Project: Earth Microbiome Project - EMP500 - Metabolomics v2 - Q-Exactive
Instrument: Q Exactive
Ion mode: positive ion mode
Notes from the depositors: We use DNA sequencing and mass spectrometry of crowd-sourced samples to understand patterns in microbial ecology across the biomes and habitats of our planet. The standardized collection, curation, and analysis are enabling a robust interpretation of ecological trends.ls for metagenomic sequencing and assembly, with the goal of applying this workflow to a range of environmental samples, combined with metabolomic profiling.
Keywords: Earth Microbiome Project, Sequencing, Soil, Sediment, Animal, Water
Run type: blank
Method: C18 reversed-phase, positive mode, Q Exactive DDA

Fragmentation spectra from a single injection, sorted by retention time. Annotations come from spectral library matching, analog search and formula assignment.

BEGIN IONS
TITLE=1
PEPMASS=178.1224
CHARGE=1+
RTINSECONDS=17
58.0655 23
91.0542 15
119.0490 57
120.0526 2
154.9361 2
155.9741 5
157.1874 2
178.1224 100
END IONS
The ion is C11H16NO+. Class: Benzene and substituted derivatives.
Structure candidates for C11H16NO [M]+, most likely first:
  (3-formylphenyl)methyl-trimethylazanium, C[N+](C)(C)Cc1cccc(C=O)c1: 0.18
  (2-formylphenyl)methyl-trimethylazanium, C[N+](C)(C)Cc1ccccc1C=O: 0.18
  trimethyl(phenacyl)azanium, C[N+](C)(C)CC(=O)c1ccccc1: 0.16
  (4-formylphenyl)methyl-trimethylazanium, C[N+](C)(C)Cc1ccc(C=O)cc1: 0.04
  something else: 0.44
Annotated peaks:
  58.0655 C3H8N+
  91.0542 C7H7+ loss of C4H9NO
  119.0490 C8H7O+ loss of C3H9N
  178.1224 C11H16NO+ precursor

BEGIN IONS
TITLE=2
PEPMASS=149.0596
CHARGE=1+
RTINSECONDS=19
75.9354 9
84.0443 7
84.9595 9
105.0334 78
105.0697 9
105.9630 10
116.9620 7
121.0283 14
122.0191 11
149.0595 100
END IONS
Ion C9H9O2+, likely [M+H]+ of C9H8O2; structure open.
Structure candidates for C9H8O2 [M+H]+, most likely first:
  Vinyl benzoate, C=COC(=O)c1ccccc1: 0.36
  5,6-didehydro-3,4a-dihydro-2H-cyclohepta[b][1,4]dioxine, C1#CC2OCCOC2=CC=C1: 0.19
  something else: 0.45
Annotated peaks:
  105.0334 C7H5O+ loss of C2H4O
  105.0697 C8H9+ loss of CO2
  121.0283 C7H5O2+ loss of C2H4
  149.0595 C9H9O2+ precursor

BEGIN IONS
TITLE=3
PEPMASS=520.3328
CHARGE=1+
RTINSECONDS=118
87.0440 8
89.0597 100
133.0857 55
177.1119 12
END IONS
Neutral formula C22H46O12 ([M+NH4]+); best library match undecaethylene glycol, SMILES OCCOCCOCCOCCOCCOCCOCCOCCOCCOCCOCCO.
Annotated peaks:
  87.0440 C4H7O2+
  89.0597 C4H9O2+ (*CCOCCO)
  133.0857 C6H13O3+ (*CCOCCOCCO)
  177.1119 C8H17O4+ (*CCOCCOCCOCCO)

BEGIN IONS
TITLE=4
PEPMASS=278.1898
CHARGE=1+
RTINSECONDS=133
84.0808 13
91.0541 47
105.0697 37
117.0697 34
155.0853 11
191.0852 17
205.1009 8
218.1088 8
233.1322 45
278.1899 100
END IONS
Putatively Amitriptyline (C20H23N, [M+H]+): CN(C)CCC=C1c2ccccc2CCc2ccccc21. Class: Benzenoids > Dibenzocycloheptenes.
Annotated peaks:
  84.0808 C5H10N+
  91.0541 C7H7+ benzyl/tropylium
  105.0697 C8H9+
  117.0697 C9H9+
  155.0853 C12H11+
  191.0852 C15H11+ loss of C5H13N
  205.1009 C16H13+ (*C=C1c2ccccc2CCc2ccccc21)
  218.1088 C17H14+•
  233.1322 C18H17+ loss of C2H7N
  278.1899 C20H24N+ precursor

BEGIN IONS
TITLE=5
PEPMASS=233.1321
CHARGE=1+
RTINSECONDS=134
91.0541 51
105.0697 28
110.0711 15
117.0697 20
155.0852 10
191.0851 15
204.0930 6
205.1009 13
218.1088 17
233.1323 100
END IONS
The ion is C18H17+.
Annotated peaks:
  91.0541 C7H7+
  105.0697 C8H9+
  117.0697 C9H9+
  155.0852 C12H11+ loss of C6H6
  191.0851 C15H11+ loss of C3H6
  204.0930 C16H12+•
  205.1009 C16H13+ loss of C2H4
  218.1088 C17H14+•
  233.1323 C18H17+ precursor

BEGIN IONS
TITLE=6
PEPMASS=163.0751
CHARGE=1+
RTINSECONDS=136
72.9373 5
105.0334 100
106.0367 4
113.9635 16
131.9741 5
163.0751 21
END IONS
The ion is C10H11O2+.
Structure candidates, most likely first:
  Benzoylacetone, CC(=O)CC(=O)c1ccccc1 as [M+H]+: 0.30
  Allyl benzoate, C=CCOC(=O)c1ccccc1 as [M+H]+: 0.06
  2-hydroxypropyl benzoate, CC(O)COC(=O)c1ccccc1 as [M+H-H2O]+: 0.05
  3-hydroxypropyl benzoate, O=C(OCCCO)c1ccccc1 as [M+H-H2O]+: 0.03
  something else: 0.56
Annotated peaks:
  105.0334 C7H5O+ loss of C3H6O
  163.0751 C10H11O2+ precursor

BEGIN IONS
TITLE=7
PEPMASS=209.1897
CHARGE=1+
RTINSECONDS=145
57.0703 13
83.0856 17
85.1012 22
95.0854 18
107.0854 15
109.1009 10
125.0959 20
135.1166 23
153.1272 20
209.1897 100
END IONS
The ion is C14H25O+.
Structure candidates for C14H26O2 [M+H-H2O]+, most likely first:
  2,4,7,9-Tetramethyl-5-decyne-4,7-diol, CC(C)CC(C)(O)C#CC(C)(O)CC(C)C: 0.30
  something else: 0.70
Annotated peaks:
  57.0703 C4H9+
  83.0856 C6H11+
  85.1012 C6H13+
  95.0854 C7H11+
  107.0854 C8H11+
  109.1009 C8H13+
  125.0959 C8H13O+ loss of C6H12
  135.1166 C10H15+ loss of C4H10O
  153.1272 C10H17O+ loss of C4H8
  209.1897 C14H25O+ precursor

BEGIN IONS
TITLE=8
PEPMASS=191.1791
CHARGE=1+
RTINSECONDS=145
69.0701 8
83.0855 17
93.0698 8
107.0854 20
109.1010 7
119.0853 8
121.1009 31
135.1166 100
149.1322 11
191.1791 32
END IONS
The ion is C14H23+.
Annotated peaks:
  69.0701 C5H9+
  83.0855 C6H11+
  93.0698 C7H9+ loss of C7H14
  107.0854 C8H11+ loss of C6H12
  109.1010 C8H13+ loss of C6H10
  119.0853 C9H11+ loss of C5H12
  121.1009 C9H13+ loss of C5H10
  135.1166 C10H15+ loss of C4H8
  149.1322 C11H17+ loss of C3H6
  191.1791 C14H23+ precursor

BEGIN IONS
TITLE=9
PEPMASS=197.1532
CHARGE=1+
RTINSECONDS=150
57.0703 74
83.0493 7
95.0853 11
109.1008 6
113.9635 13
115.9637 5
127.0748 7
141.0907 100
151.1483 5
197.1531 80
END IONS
Ion C12H21O2+, likely [M+H]+ of C12H20O2; structure open.
Structure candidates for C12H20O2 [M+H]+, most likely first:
  2-tert-butyl-5,5-dimethylcyclohexane-1,3-dione, CC1(C)CC(=O)C(C(C)(C)C)C(=O)C1: 0.27
  5,5-dimethyl-3-(2-methylpropoxy)cyclohex-2-en-1-one, CC(C)COC1=CC(=O)CC(C)(C)C1: 0.06
  something else: 0.67
Annotated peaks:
  57.0703 C4H9+
  83.0493 C5H7O+
  95.0853 C7H11+
  109.1008 C8H13+ loss of C4H8O2
  127.0748 C7H11O2+ loss of C5H10
  141.0907 C8H13O2+ loss of C4H8
  151.1483 C11H19+ loss of CH2O2
  197.1531 C12H21O2+ precursor

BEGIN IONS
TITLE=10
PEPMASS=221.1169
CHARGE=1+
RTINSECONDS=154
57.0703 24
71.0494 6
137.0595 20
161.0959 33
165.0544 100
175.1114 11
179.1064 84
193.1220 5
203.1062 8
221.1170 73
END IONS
The ion is C13H17O3+.
Annotated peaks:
  57.0703 C4H9+
  71.0494 C4H7O+
  137.0595 C8H9O2+ loss of C5H8O
  161.0959 C11H13O+ loss of C2H4O2
  165.0544 C9H9O3+ loss of C4H8
  175.1114 C12H15O+ loss of CH2O2
  179.1064 C11H15O2+ loss of C2H2O
  193.1220 C12H17O2+ loss of CO
  203.1062 C13H15O2+ loss of H2O
  221.1170 C13H17O3+ precursor

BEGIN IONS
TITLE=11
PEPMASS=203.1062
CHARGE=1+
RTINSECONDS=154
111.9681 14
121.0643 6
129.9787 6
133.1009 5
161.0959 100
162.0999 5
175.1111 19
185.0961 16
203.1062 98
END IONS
The ion is C13H15O2+.
Annotated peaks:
  121.0643 C8H9O+ loss of C5H6O
  133.1009 C10H13+ loss of C3H2O2
  161.0959 C11H13O+ loss of C2H2O
  175.1111 C12H15O+ loss of CO
  185.0961 C13H13O+ loss of H2O
  203.1062 C13H15O2+ precursor

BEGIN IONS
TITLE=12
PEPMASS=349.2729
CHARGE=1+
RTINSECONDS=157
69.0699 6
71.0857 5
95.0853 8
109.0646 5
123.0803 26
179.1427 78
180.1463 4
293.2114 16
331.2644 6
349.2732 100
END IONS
The ion is C22H37O3+.
Annotated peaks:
  69.0699 C5H9+
  71.0857 C5H11+
  95.0853 C7H11+
  109.0646 C7H9O+
  123.0803 C8H11O+
  179.1427 C12H19O+
  293.2114 C18H29O3+ loss of C4H8
  349.2732 C22H37O3+ precursor

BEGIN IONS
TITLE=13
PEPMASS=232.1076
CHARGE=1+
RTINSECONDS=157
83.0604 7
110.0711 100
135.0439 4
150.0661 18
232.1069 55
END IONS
The ion is C12H14N3O2+.
Annotated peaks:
  83.0604 C4H7N2+
  110.0711 C5H8N3+
  135.0439 C8H7O2+ loss of C4H7N3
  150.0661 C7H8N3O+ loss of C5H6O
  232.1069 C12H14N3O2+ precursor

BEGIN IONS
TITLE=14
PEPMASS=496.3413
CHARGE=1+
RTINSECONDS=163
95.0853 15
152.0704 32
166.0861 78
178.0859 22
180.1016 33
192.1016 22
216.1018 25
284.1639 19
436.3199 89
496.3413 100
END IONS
The ion is C31H46NO4+.
Annotated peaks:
  95.0853 C7H11+
  152.0704 C8H10NO2+
  166.0861 C9H12NO2+
  178.0859 C10H12NO2+
  180.1016 C10H14NO2+
  192.1016 C11H14NO2+
  216.1018 C13H14NO2+
  284.1639 C18H22NO2+
  436.3199 C29H42NO2+ loss of C2H4O2
  496.3413 C31H46NO4+ precursor

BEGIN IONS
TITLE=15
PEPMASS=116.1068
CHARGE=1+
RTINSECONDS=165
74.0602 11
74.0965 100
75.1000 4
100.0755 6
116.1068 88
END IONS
The ion is C6H14NO+.
Annotated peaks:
  74.0602 C3H8NO+ loss of C3H6
  74.0965 C4H12N+ loss of C2H2O
  100.0755 C5H10NO+ loss of CH4
  116.1068 C6H14NO+ precursor

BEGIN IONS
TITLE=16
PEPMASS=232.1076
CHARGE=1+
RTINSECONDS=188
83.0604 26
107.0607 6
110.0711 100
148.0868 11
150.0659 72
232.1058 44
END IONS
The ion is C12H14N3O2+.
Annotated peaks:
  83.0604 C4H7N2+
  107.0607 C6H7N2+
  110.0711 C5H8N3+
  148.0868 C8H10N3+ loss of C4H4O2
  150.0659 C7H8N3O+ loss of C5H6O
  232.1058 C12H14N3O2+ precursor

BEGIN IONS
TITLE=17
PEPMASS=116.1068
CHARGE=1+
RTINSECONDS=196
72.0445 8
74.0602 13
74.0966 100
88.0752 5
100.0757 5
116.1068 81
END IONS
The ion is C6H14NO+. Class: Carboxylic acids and derivatives.
Annotated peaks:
  72.0445 C3H6NO+ loss of C3H8
  74.0602 C3H8NO+ loss of C3H6
  74.0966 C4H12N+ loss of C2H2O
  88.0752 C4H10NO+ loss of C2H4
  100.0757 C5H10NO+ loss of CH4
  116.1068 C6H14NO+ precursor

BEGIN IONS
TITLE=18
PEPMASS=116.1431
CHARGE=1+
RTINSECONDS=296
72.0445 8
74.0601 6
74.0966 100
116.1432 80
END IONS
Ion C7H18N+, likely [M+H]+ of C7H17N; structure open. Class: Organonitrogen compounds.
Structure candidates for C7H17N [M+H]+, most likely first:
  CCCN(CC)CC: 0.26
  Heptylamine, CCCCCCCN: 0.05
  N-methyl-N-propan-2-ylpropan-2-amine, CC(C)N(C)C(C)C: 0.04
  something else: 0.65
Annotated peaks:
  74.0966 C4H12N+ loss of C3H6
  116.1432 C7H18N+ precursor

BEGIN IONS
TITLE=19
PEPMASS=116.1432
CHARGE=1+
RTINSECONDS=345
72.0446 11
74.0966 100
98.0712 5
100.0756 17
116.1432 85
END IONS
Ion C7H18N+, likely [M+H]+ of C7H17N; structure open. Class: Organonitrogen compounds.
Annotated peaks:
  74.0966 C4H12N+ loss of C3H6
  116.1432 C7H18N+ precursor

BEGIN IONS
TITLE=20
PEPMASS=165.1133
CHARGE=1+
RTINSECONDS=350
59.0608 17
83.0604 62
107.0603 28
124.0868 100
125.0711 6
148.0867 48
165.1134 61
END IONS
The ion is C8H13N4+.
Annotated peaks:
  59.0608 C2H7N2+
  83.0604 C4H7N2+ loss of C4H6N2
  107.0603 C6H7N2+ loss of C2H6N2
  124.0868 C6H10N3+ loss of C2H3N
  148.0867 C8H10N3+ loss of NH3
  165.1134 C8H13N4+ precursor

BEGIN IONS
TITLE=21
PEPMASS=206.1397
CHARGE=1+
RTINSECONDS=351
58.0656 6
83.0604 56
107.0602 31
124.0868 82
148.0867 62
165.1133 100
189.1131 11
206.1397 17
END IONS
The ion is C10H16N5+.
Annotated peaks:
  58.0656 C3H8N+
  83.0604 C4H7N2+
  107.0602 C6H7N2+ loss of C4H9N3
  124.0868 C6H10N3+ loss of C4H6N2
  148.0867 C8H10N3+ loss of C2H6N2
  165.1133 C8H13N4+ loss of C2H3N
  189.1131 C10H13N4+ loss of NH3
  206.1397 C10H16N5+ precursor

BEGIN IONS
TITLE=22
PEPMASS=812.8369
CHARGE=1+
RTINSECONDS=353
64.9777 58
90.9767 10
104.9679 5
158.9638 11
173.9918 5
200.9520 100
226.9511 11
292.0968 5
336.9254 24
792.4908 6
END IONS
Unassigned.

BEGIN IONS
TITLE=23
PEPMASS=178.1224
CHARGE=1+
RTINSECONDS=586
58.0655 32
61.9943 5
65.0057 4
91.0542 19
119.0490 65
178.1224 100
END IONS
The ion is C11H16NO+. Class: Benzene and substituted derivatives.
Structure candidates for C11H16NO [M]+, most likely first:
  (3-formylphenyl)methyl-trimethylazanium, C[N+](C)(C)Cc1cccc(C=O)c1: 0.18
  (2-formylphenyl)methyl-trimethylazanium, C[N+](C)(C)Cc1ccccc1C=O: 0.18
  trimethyl(phenacyl)azanium, C[N+](C)(C)CC(=O)c1ccccc1: 0.16
  (4-formylphenyl)methyl-trimethylazanium, C[N+](C)(C)Cc1ccc(C=O)cc1: 0.04
  something else: 0.44
Annotated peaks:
  58.0655 C3H8N+
  91.0542 C7H7+ loss of C4H9NO
  119.0490 C8H7O+ loss of C3H9N
  178.1224 C11H16NO+ precursor

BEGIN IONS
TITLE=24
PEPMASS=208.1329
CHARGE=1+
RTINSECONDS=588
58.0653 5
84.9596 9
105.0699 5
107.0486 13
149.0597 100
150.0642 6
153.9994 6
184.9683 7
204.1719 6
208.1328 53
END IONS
The ion is C12H18NO2+.
Annotated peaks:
  58.0653 C3H8N+
  105.0699 C8H9+
  107.0486 C7H7O+
  149.0597 C9H9O2+ loss of C3H9N
  208.1328 C12H18NO2+ precursor

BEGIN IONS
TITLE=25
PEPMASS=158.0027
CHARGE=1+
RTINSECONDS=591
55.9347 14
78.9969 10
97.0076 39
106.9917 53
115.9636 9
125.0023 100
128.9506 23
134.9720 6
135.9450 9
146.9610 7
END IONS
No annotation.

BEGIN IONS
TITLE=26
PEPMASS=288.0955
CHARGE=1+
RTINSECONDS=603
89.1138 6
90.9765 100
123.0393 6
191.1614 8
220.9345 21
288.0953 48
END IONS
Unknown.

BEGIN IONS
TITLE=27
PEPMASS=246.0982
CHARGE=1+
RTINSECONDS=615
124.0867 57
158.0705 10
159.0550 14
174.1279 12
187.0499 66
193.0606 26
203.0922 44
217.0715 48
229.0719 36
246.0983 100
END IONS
Ion C11H12N5O2+, likely [M+H]+ of C11H11N5O2; structure open.
Structure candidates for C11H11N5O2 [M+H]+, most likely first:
  N=C1NC(=O)C(=C2CCNC(=O)c3[nH]ccc32)N1: 0.12
  something else: 0.88
Annotated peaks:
  158.0705 C9H8N3+ loss of C2H4N2O2
  159.0550 C9H7N2O+ loss of C2H5N3O
  187.0499 C10H7N2O2+ loss of CH5N3
  203.0922 C10H11N4O+ loss of HNCO
  217.0715 C10H9N4O2+ loss of CH3N
  229.0719 C11H9N4O2+ loss of NH3
  246.0983 C11H12N5O2+ precursor

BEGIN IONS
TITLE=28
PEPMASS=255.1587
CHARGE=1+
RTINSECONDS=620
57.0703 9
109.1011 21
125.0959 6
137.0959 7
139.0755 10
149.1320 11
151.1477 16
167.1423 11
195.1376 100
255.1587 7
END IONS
Ion C14H23O4+, likely [M+H]+ of C14H22O4; structure open.
Annotated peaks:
  57.0703 C4H9+
  109.1011 C8H13+
  125.0959 C8H13O+
  137.0959 C9H13O+
  139.0755 C8H11O2+
  149.1320 C11H17+
  151.1477 C11H19+
  167.1423 C11H19O+ loss of C3H4O3
  195.1376 C12H19O2+ loss of C2H4O2
  255.1587 C14H23O4+ precursor

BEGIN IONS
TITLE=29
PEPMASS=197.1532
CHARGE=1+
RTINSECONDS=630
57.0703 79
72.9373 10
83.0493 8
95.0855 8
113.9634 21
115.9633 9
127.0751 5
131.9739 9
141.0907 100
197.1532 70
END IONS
Ion C12H21O2+, likely [M+H]+ of C12H20O2; structure open.
Structure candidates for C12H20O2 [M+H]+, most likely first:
  2-tert-butyl-5,5-dimethylcyclohexane-1,3-dione, CC1(C)CC(=O)C(C(C)(C)C)C(=O)C1: 0.26
  5,5-dimethyl-3-(2-methylpropoxy)cyclohex-2-en-1-one, CC(C)COC1=CC(=O)CC(C)(C)C1: 0.06
  something else: 0.68
Annotated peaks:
  57.0703 C4H9+
  83.0493 C5H7O+
  95.0855 C7H11+
  127.0751 C7H11O2+ loss of C5H10
  141.0907 C8H13O2+ loss of C4H8
  197.1532 C12H21O2+ precursor

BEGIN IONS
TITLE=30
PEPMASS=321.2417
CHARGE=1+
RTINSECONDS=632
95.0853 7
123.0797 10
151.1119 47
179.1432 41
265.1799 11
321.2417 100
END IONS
The ion is C20H33O3+.
Annotated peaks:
  95.0853 C7H11+
  123.0797 C8H11O+
  151.1119 C10H15O+
  179.1432 C12H19O+
  265.1799 C16H25O3+ loss of C4H8
  321.2417 C20H33O3+ precursor

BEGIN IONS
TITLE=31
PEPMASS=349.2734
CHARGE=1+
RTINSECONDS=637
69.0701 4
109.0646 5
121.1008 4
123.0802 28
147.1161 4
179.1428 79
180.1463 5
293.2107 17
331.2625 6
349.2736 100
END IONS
The ion is C22H37O3+.
Annotated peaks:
  69.0701 C5H9+
  109.0646 C7H9O+
  121.1008 C9H13+
  123.0802 C8H11O+
  147.1161 C11H15+
  179.1428 C12H19O+
  293.2107 C18H29O3+ loss of C4H8
  331.2625 C22H35O2+ loss of H2O
  349.2736 C22H37O3+ precursor

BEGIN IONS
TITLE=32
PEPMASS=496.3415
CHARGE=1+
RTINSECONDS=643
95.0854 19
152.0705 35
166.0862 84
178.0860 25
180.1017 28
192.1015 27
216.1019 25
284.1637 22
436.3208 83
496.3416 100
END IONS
The ion is C31H46NO4+.
Annotated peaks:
  95.0854 C7H11+
  152.0705 C8H10NO2+
  166.0862 C9H12NO2+
  178.0860 C10H12NO2+
  180.1017 C10H14NO2+
  192.1015 C11H14NO2+
  216.1019 C13H14NO2+
  284.1637 C18H22NO2+
  436.3208 C29H42NO2+ loss of C2H4O2
  496.3416 C31H46NO4+ precursor

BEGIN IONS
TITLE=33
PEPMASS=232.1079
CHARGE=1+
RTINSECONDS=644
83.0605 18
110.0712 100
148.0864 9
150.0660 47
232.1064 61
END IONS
Unassigned.

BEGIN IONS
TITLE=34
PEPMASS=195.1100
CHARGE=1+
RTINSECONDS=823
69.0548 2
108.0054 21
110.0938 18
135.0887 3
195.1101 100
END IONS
Ion C8H16N2NaO2+, likely [M+Na]+ of C8H16N2O2; structure open.
Annotated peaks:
  108.0054 C3H3NNaO2+ loss of C5H13N
  110.0938 C5H13NNa+ loss of C3H3NO2
  135.0887 C6H12N2Na+ loss of C2H4O2
  195.1101 C8H16N2NaO2+ precursor

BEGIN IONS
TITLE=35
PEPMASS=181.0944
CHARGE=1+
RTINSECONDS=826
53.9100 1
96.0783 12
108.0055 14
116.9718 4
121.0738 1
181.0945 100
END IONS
Ion C7H14N2NaO2+, likely [M+Na]+ of C7H14N2O2; structure open.
Structure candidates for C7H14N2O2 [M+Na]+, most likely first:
  N-(diethylcarbamoyl)acetamide, CCN(CC)C(=O)NC(C)=O: 0.17
  something else: 0.83
Annotated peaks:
  96.0783 C4H11NNa+ loss of C3H3NO2
  108.0055 C3H3NNaO2+ loss of C4H11N
  121.0738 C5H10N2Na+ loss of C2H4O2
  181.0945 C7H14N2NaO2+ precursor

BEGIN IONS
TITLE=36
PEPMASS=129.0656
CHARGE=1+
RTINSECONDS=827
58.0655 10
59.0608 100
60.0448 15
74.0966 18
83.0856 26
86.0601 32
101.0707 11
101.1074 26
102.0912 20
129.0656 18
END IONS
The ion is C5H9N2O2+.
Annotated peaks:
  58.0655 C3H8N+ loss of C2HNO2
  59.0608 C2H7N2+ loss of C3H2O2
  60.0448 C2H6NO+ loss of C3H3NO
  86.0601 C4H8NO+ loss of HNCO
  101.0707 C4H9N2O+ loss of CO
  129.0656 C5H9N2O2+ precursor

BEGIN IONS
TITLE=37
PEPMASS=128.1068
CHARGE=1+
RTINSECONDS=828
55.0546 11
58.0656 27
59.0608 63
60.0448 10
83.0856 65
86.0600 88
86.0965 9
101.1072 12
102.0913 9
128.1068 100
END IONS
The ion is C7H14NO+.
Annotated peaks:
  55.0546 C4H7+ loss of C3H7NO
  58.0656 C3H8N+ loss of C4H6O
  60.0448 C2H6NO+ loss of C5H8
  83.0856 C6H11+ loss of CH3NO
  86.0600 C4H8NO+ loss of C3H6
  86.0965 C5H12N+ loss of C2H2O
  102.0913 C5H12NO+ loss of C2H2
  128.1068 C7H14NO+ precursor

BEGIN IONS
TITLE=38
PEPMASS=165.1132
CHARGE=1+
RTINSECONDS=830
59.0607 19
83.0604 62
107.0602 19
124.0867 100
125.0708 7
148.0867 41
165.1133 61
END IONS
The ion is C8H13N4+.
Annotated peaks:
  59.0607 C2H7N2+
  83.0604 C4H7N2+ loss of C4H6N2
  107.0602 C6H7N2+ loss of C2H6N2
  124.0867 C6H10N3+ loss of C2H3N
  148.0867 C8H10N3+ loss of NH3
  165.1133 C8H13N4+ precursor
